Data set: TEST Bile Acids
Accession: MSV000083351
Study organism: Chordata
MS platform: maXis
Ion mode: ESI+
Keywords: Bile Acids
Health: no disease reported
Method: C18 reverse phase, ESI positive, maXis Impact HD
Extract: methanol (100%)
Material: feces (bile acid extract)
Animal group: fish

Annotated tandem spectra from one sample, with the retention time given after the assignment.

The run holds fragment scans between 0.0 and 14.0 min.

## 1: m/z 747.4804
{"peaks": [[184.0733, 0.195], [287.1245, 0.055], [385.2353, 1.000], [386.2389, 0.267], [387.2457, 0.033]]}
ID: Ion formula C44H68NaO8+; adduct and structure open. Class: Benzene and substituted derivatives. Eluted at 7.76 min.

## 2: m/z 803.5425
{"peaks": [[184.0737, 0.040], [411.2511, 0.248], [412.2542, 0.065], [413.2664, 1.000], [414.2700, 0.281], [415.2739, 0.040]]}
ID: Ion formula C48H76NaO8+; adduct and structure open. Class: Steroids and steroid derivatives. Eluted at 8.08 min.

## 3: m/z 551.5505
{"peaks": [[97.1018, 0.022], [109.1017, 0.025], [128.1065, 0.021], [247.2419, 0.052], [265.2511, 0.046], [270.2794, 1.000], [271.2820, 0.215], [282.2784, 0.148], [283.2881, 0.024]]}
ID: Ion formula C35H71N2O2+; adduct and structure open. Eluted at 7.25 min.

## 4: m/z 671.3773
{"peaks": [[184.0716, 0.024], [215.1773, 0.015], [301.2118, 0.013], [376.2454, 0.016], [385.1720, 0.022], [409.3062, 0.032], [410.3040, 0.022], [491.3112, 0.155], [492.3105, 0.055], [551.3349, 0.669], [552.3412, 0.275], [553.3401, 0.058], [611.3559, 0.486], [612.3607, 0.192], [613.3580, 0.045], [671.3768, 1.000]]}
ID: C36H56NaO10+; most likely C36H56O10 as [M+Na]+. No structure assigned. Eluted at 6.72 min.
Candidates for C36H56O10 [M+Na]+, with the chance of each: CC(=O)OC1CC2C(=O)OCC3C(CCC4(C)C(C(C)C(OC(C)=O)C(OC(C)=O)C(C)C(C)C)CCC34)C2(C)CC1OC(C)=O 10% | CC(=O)OC1CC2OC(=O)CC3C(CCC4(C)C(C(C)C(OC(C)=O)C(OC(C)=O)C(C)C(C)C)CCC34)C2(C)CC1OC(C)=O 9% | something else 81%

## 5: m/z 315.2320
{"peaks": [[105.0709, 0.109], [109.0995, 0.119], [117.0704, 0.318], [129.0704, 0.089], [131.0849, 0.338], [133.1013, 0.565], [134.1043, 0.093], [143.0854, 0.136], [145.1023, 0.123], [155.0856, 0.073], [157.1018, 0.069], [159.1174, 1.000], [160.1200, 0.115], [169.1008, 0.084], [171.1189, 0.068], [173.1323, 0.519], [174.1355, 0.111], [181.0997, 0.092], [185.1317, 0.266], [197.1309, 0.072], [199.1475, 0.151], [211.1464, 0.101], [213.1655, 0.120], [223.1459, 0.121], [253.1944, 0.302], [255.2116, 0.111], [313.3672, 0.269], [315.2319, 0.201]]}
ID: C21H31O2+; most likely C21H30O2 as [M+H]+. No structure assigned. Eluted at 7.40 min.
Candidates for C21H30O2 [M+H]+, with the chance of each: Methyl dehydroabietate, COC(=O)C1(C)CCCC2(C)c3ccc(C(C)C)cc3CCC12 45% | something else 55%
